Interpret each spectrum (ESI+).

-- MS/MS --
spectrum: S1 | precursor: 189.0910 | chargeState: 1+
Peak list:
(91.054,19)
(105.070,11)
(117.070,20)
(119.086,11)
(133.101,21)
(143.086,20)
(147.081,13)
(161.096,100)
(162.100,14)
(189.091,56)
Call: Main product ions: 161.096 C11H13O+, 143.086 C11H11+, 133.101 C10H13+, 117.070 C9H9+. Composition C12H13O2+; not identified further. Elutes at 137 s.

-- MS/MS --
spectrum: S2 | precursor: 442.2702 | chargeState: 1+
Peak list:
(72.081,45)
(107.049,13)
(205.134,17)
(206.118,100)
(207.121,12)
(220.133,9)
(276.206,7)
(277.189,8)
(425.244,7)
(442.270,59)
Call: Ion C25H36N3O4+, likely [M+H]+ of C25H35N3O4; structure open. Class: Phenols. Elutes at 137 s.
Ranked candidates for C25H35N3O4 [M+H]+: NCCCCN(CCCNC(=O)CCc1ccc(O)cc1)C(=O)CCc1ccc(O)cc1 (in silico) (0.17); O=C(CCc1ccc(O)cc1)NCCCCNCCCNC(=O)CCc1ccc(O)cc1 (in silico) (0.03); none of these (0.80)

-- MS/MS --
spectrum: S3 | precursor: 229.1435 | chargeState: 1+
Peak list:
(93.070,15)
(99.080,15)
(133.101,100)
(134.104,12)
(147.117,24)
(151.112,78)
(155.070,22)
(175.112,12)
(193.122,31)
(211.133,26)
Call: Main product ions: 193.122 C12H17O2+, 151.112 C10H15O+, 133.101 C10H13+. Ion C12H21O4+, likely [M+H]+ of C12H20O4; structure open. Elutes at 137 s.
Ranked candidates for C12H20O4 [M+H]+: 11-hydroxy-9,10-dihydrojasmonic acid, CC(O)CCCC1C(=O)CCC1CC(=O)O (0.09); 12-hydroxy-9,10-dihydrojasmonic acid, O=C(O)CC1CCC(=O)C1CCCCCO (0.06); CCC(O)CCC1C(=O)CCC1CC(=O)O (in silico) (0.03); none of these (0.82)

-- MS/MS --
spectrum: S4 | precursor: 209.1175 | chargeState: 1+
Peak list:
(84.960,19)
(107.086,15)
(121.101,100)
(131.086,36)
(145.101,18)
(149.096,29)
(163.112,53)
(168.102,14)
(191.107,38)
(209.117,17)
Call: Fragments: 191.107 C12H15O2+, 163.112 C11H15O+, 149.096 C10H13O+, 145.101 C11H13+, 131.086 C10H11+, 107.086 C8H11+. Composition C12H17O3+; not identified further. Elutes at 139 s.

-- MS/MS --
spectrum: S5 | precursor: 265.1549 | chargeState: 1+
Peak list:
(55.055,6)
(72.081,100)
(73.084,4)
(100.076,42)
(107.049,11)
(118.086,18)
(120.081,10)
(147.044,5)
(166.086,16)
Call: Fragment formulas: 166.086 C9H12NO2+, 120.081 C8H10N+, 118.086 C5H12NO2+, 107.049 C7H7O+, 100.076 C5H10NO+, 72.081 C4H10N+. Ion C14H21N2O3+, likely [M+H]+ of C14H20N2O3; structure open. Class: Carboxylic acids and derivatives. Elutes at 140 s.
Ranked candidates for C14H20N2O3 [M+H]+: Valylphenylalanine, CC(C)C(N)C(=O)NC(Cc1ccccc1)C(=O)O (0.39); none of these (0.61)

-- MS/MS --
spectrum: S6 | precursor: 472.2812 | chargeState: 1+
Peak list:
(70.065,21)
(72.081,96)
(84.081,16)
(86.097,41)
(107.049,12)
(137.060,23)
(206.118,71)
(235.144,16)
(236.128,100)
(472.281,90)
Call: Fragment formulas: 236.128 C13H18NO3+, 206.118 C12H16NO2+, 72.081 C4H10N+. Ion C26H38N3O5+, likely [M+H]+ of C26H37N3O5; structure open. Class: Phenols. Elutes at 141 s.
Ranked candidates for C26H37N3O5 [M+H]+: COc1cc(CCC(=O)NCCCN(CCCCN)C(=O)CCc2ccc(O)cc2)ccc1O (in silico) (0.12); COc1cc(CCC(=O)N(CCCCN)CCCNC(=O)CCc2ccc(O)cc2)ccc1O (in silico) (0.05); none of these (0.83)

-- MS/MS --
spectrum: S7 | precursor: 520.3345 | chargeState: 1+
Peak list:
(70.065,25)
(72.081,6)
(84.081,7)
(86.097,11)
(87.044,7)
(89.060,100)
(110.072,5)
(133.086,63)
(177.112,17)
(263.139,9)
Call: Fragment formulas: 177.112 C8H17O4+, 133.086 C6H13O3+, 89.060 C4H9O2+, 87.044 C4H7O2+. Composition C22H50NO12+; not identified further. Class: Organooxygen compounds. Elutes at 142 s.

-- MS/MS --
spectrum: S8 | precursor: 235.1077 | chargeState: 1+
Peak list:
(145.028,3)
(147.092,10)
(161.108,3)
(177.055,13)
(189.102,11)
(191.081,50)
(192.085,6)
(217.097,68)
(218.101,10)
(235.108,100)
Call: Main product ions: 217.097 C12H13N2O2+, 191.081 C10H11N2O2+. Composition C12H15N2O3+; not identified further. Elutes at 144 s.

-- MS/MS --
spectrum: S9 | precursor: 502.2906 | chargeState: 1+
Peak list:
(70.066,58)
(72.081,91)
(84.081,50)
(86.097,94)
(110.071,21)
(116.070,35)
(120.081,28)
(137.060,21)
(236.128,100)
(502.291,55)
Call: Assigned ions: 236.128 C13H18NO3+, 86.097 C5H12N+. Ion C27H40N3O6+, likely [M+H]+ of C27H39N3O6; structure open. Class: Phenols. Elutes at 145 s.
Ranked candidates for C27H39N3O6 [M+H]+: COc1cc(CCC(=O)NCCCCNCCCNC(=O)CCc2ccc(O)c(OC)c2)ccc1O (in silico) (0.07); COc1cc(CCC(=O)NCCCN(CCCCN)C(=O)CCc2ccc(O)c(OC)c2)ccc1O (in silico) (0.03); none of these (0.90)

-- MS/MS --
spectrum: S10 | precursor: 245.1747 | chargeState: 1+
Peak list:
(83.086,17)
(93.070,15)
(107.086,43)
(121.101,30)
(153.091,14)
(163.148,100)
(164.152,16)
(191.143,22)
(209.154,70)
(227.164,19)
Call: Assigned ions: 209.154 C13H21O2+, 191.143 C13H19O+, 163.148 C12H19+, 107.086 C8H11+. Ion C13H25O4+, likely [M+H]+ of C13H24O4; structure open. Elutes at 146 s.

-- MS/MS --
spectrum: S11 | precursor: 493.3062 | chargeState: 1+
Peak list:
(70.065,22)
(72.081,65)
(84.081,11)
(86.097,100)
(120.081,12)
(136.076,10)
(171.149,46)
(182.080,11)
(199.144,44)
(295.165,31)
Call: Assigned ions: 199.144 C10H19N2O2+, 171.149 C9H19N2O+, 86.097 C5H12N+, 72.081 C4H10N+. Ion C25H41N4O6+, likely [M+H]+ of C25H40N4O6; structure open. Class: Polypeptides. Elutes at 146 s.
Ranked candidates for C25H40N4O6 [M+H]+: CCC(C)C(NC(=O)C(NC(=O)C(N)C(C)C)C(C)C)C(=O)NC(Cc1ccc(O)cc1)C(=O)O (in silico) (0.13); CC(C)CC(NC(=O)C(NC(=O)C(N)C(C)C)C(C)C)C(=O)NC(Cc1ccc(O)cc1)C(=O)O (in silico) (0.04); none of these (0.83)

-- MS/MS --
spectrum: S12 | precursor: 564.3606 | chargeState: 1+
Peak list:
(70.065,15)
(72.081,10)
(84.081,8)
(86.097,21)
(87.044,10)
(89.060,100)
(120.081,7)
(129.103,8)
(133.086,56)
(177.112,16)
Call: Fragments: 177.112 C8H17O4+, 133.086 C6H13O3+, 89.060 C4H9O2+, 87.044 C4H7O2+. Composition C24H54NO13+; not identified further. Class: Organooxygen compounds. Elutes at 148 s.

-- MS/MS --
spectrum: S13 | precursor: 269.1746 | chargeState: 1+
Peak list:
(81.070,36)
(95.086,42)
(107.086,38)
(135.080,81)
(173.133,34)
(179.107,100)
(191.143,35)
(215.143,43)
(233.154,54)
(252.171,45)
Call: Main product ions: 233.154 C15H21O2+, 215.143 C15H19O+, 179.107 C11H15O2+, 135.080 C9H11O+. Level 4: C15H25O4+. Elutes at 148 s.

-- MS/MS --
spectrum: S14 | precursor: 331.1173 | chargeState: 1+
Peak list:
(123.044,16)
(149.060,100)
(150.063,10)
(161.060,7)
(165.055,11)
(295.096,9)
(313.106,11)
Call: Fragments: 313.106 C18H17O5+, 165.055 C9H9O3+, 149.060 C9H9O2+, 123.044 C7H7O2+. Ion C18H19O6+, likely [M+H]+ of C18H18O6; structure open. Class: Furanoid lignans. Elutes at 149 s.
Ranked candidates for C18H18O6 [M+H]+: 3,4-bis[(3,4-dihydroxyphenyl)methyl]oxolan-2-one, O=C1OCC(Cc2ccc(O)c(O)c2)C1Cc1ccc(O)c(O)c1 (0.13); O=C1OCC(Cc2cc(O)cc(O)c2)C1Cc1cc(O)cc(O)c1 (in silico) (0.06); none of these (0.81)

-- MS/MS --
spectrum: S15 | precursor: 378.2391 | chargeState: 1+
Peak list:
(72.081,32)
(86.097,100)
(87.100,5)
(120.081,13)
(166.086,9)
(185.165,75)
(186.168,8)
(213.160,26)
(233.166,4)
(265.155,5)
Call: Peaks explained: 185.165 C10H21N2O+, 86.097 C5H12N+. Ion C20H32N3O4+, likely [M+H]+ of C20H31N3O4; structure open. Class: Polypeptides. Elutes at 153 s.
Ranked candidates for C20H31N3O4 [M+H]+: Ile-Val-Phe, CCC(C)C(N)C(=O)NC(C(=O)NC(Cc1ccccc1)C(=O)O)C(C)C (0.44); Leu-Val-Phe, CC(C)CC(N)C(=O)NC(C(=O)NC(Cc1ccccc1)C(=O)O)C(C)C (0.04); Val-Ile-Phe, CCC(C)C(NC(=O)C(N)C(C)C)C(=O)NC(Cc1ccccc1)C(=O)O (0.03); none of these (0.49)

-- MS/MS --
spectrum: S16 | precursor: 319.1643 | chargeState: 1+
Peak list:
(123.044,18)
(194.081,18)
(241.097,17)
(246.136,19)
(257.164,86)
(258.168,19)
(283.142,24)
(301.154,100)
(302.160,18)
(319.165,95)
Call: Peaks explained: 301.154 C17H21N2O3+, 257.164 C16H21N2O+. Ion C17H23N2O4+, likely [M+H]+ of C17H22N2O4; structure open. Elutes at 156 s.

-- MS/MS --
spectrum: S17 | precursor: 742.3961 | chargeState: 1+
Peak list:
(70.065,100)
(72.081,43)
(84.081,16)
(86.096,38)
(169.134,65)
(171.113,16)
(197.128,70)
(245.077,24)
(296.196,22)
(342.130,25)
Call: Peaks explained: 197.128 C10H17N2O2+, 169.134 C9H17N2O+, 70.065 C4H8N+. Ion C33H56N7O12+, likely [M+H]+ of C33H55N7O12; structure open. Elutes at 156 s.

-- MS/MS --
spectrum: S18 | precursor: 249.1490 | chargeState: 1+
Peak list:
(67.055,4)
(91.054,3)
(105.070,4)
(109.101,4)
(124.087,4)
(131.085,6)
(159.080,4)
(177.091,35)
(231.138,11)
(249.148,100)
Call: Fragments: 231.138 C15H19O2+, 177.091 C11H13O2+, 131.085 C10H11+. Composition C15H21O3+; not identified further. Elutes at 158 s.

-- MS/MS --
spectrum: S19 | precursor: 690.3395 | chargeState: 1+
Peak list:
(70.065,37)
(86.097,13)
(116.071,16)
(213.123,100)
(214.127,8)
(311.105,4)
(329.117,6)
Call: Fragments: 213.123 C10H17N2O3+, 116.071 C5H10NO2+, 70.065 C4H8N+. Composition C30H52N5O11S+; not identified further. Elutes at 158 s.

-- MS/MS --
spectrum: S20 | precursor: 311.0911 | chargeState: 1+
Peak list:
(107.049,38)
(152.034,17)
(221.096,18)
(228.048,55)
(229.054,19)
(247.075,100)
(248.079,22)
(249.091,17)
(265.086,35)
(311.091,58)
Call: Assigned ions: 247.075 C17H11O2+, 107.049 C7H7O+. Composition C18H15O5+; not identified further. Elutes at 161 s.

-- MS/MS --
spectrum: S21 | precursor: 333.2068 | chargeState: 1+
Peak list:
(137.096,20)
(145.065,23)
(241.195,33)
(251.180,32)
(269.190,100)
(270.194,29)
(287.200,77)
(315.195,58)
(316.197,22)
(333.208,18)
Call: Peaks explained: 315.195 C20H27O3+, 287.200 C19H27O2+, 269.190 C19H25O+. The ion is best explained as C20H29O4+. Elutes at 162 s.

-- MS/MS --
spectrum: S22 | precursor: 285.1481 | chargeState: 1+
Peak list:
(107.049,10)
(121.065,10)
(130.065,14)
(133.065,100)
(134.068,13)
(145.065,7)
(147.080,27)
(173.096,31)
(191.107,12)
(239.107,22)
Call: Main product ions: 239.107 C16H15O2+, 191.107 C12H15O2+, 173.096 C12H13O+, 147.080 C10H11O+, 133.065 C9H9O+, 107.049 C7H7O+. Composition C18H21O3+; not identified further. Elutes at 163 s.

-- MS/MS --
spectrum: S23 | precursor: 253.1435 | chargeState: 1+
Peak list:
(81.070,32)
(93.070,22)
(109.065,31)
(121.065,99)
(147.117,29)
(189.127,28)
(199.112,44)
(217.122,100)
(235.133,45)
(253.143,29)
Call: Main product ions: 235.133 C14H19O3+, 217.122 C14H17O2+, 199.112 C14H15O+, 121.065 C8H9O+, 109.065 C7H9O+, 81.070 C6H9+. Composition C14H21O4+; not identified further. Elutes at 163 s.

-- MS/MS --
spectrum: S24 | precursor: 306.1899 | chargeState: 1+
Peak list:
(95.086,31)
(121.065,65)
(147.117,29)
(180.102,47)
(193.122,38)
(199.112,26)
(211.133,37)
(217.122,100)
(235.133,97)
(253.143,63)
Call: Fragments: 235.133 C14H19O3+, 217.122 C14H17O2+, 121.065 C8H9O+. Ion C14H28NO6+, likely [M+NH4]+ of C14H24O6; structure open. Elutes at 164 s.
Ranked candidates for C14H24O6 [M+NH4]+: 3,10-dihydroxy-4,9-dimethyldodec-6-enedioic acid, CC(CC=CCC(C)C(O)CC(=O)O)C(O)CC(=O)O (0.29); none of these (0.71)

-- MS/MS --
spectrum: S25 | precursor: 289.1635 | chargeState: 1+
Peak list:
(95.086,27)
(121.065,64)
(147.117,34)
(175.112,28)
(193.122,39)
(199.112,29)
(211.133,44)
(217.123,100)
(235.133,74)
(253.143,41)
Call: Fragment formulas: 235.133 C14H19O3+, 217.123 C14H17O2+. Ion C14H25O6+, likely [M+H]+ of C14H24O6; structure open. Elutes at 164 s.
Ranked candidates for C14H24O6 [M+H]+: 3,10-dihydroxy-4,9-dimethyldodec-6-enedioic acid, CC(CC=CCC(C)C(O)CC(=O)O)C(O)CC(=O)O (0.30); none of these (0.70)

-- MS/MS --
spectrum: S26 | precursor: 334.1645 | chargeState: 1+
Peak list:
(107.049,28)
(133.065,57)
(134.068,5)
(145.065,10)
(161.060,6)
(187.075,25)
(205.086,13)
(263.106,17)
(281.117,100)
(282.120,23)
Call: Assigned ions: 281.117 C18H17O3+, 133.065 C9H9O+, 107.049 C7H7O+. Ion C18H24NO5+, likely [M+NH4]+ of C18H20O5; structure open. Elutes at 165 s.

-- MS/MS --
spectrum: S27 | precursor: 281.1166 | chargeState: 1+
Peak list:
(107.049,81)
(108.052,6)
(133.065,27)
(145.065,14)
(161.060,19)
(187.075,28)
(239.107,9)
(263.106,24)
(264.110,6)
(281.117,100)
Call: Fragment formulas: 263.106 C18H15O2+, 187.075 C12H11O2+, 133.065 C9H9O+, 107.049 C7H7O+. Composition C18H17O3+; not identified further. Elutes at 165 s.

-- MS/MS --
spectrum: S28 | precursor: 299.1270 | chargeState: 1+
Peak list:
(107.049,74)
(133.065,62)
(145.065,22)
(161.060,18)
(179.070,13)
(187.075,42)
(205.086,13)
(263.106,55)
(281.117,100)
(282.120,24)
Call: The precursor loses H2O (water) to 281.117, H4O2 (two waters) to 263.106. Tentative: Enterolactone (C18H18O4, [M+H]+), O=C1OCC(Cc2cccc(O)c2)C1Cc1cccc(O)c1, or a close isomer. Compound class: Furanoid lignans. Elutes at 165 s.

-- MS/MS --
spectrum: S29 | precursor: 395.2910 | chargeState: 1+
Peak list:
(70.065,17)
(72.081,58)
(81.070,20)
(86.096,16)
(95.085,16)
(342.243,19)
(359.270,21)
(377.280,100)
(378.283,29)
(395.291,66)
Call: Fragment formulas: 377.280 C22H37N2O3+, 359.270 C22H35N2O2+, 81.070 C6H9+, 72.081 C4H10N+. Composition C22H39N2O4+; not identified further. Elutes at 169 s.

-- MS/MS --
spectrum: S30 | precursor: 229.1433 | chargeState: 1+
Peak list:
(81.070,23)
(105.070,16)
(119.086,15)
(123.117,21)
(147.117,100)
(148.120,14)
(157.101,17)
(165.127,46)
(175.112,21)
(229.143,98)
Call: [M+H]+ of C12H20O4. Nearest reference: FA 12:2;O2; the fit is partial. The places of the oxygens and of any double bond are not determined. Class: fatty acid. Elutes at 170 s.

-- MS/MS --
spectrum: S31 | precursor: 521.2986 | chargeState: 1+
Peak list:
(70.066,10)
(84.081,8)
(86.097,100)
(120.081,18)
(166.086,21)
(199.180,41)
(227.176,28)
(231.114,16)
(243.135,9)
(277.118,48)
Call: Fragment formulas: 277.118 C14H17N2O4+, 227.176 C12H23N2O2+, 199.180 C11H23N2O+, 166.086 C9H12NO2+, 120.081 C8H10N+, 86.097 C5H12N+. Ion C26H41N4O7+, likely [M+H]+ of C26H40N4O7; structure open. Elutes at 170 s.
Ranked candidates for C26H40N4O7 [M+H]+: CCC(C)C(N)C(=O)NC(C(=O)NC(CCC(=O)O)C(=O)NC(Cc1ccccc1)C(=O)O)C(C)CC (in silico) (0.11); CCC(C)C(N)C(=O)NC(CC(C)C)C(=O)NC(CCC(=O)O)C(=O)NC(Cc1ccccc1)C(=O)O (in silico) (0.04); CCC(C)C(NC(=O)C(N)CC(C)C)C(=O)NC(CCC(=O)O)C(=O)NC(Cc1ccccc1)C(=O)O (in silico) (0.04); none of these (0.81)

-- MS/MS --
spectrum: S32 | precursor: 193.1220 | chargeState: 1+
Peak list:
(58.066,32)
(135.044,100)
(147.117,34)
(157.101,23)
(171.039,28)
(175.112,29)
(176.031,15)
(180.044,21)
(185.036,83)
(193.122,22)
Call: Fragments: 175.112 C12H15O+, 147.117 C11H15+, 135.044 C8H7O2+. Composition C12H17O2+; not identified further. Elutes at 171 s.

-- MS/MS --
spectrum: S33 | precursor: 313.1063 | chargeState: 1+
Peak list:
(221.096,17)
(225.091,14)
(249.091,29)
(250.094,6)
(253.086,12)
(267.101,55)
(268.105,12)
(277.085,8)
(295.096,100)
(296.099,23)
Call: Fragments: 295.096 C18H15O4+, 267.101 C17H15O3+, 249.091 C17H13O2+. Ion C18H17O5+, likely [M+H]+ of C18H16O5; structure open. Elutes at 172 s.

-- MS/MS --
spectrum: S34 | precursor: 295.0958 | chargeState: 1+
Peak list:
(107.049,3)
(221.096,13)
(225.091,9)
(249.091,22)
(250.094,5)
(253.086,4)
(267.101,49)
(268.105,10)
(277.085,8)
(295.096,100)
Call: Peaks explained: 267.101 C17H15O3+, 249.091 C17H13O2+. Composition C18H15O4+; not identified further. Elutes at 172 s.

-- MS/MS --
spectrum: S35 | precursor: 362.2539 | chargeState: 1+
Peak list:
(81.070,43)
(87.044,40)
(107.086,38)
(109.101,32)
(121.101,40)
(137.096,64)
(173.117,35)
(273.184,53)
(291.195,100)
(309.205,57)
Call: Composition C18H36NO6+; not identified further. Elutes at 174 s.

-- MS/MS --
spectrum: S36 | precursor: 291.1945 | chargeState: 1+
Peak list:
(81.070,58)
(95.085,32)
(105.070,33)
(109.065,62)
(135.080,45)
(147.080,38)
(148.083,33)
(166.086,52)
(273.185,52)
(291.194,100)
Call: Fragment formulas: 273.185 C18H25O2+, 135.080 C9H11O+, 109.065 C7H9O+, 81.070 C6H9+. Formula only (level 4): ion C18H27O3+; adduct uncertain. Co-elutes with S35, which gives this ion as a fragment: possibly formed in the source. Elutes at 177 s.

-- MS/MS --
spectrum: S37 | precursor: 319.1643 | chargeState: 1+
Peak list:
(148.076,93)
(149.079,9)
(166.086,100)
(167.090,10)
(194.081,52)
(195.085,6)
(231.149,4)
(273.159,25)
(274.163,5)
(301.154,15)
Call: Fragments: 301.154 C17H21N2O3+, 273.159 C16H21N2O2+, 231.149 C14H19N2O+, 194.081 C10H12NO3+, 166.086 C9H12NO2+, 148.076 C9H10NO+. Ion C17H23N2O4+, likely [M+H]+ of C17H22N2O4; structure open. Elutes at 178 s.

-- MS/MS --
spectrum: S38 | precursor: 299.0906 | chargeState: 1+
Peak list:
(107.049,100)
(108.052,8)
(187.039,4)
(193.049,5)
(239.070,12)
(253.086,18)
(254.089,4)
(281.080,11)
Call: Fragments: 253.086 C16H13O3+, 239.070 C15H11O3+, 107.049 C7H7O+. Composition C17H15O5+; not identified further. Elutes at 178 s.

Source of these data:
Sample origin: Mus musculus
Mass spectrometer: Q Exactive
Preparation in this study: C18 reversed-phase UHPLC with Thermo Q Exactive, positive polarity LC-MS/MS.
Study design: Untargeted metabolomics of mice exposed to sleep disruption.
Treatment: sleep disruption (group not specified)
Strain: C57BL/6N
Method: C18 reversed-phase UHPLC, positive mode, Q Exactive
Data set: ONR MouseStudy
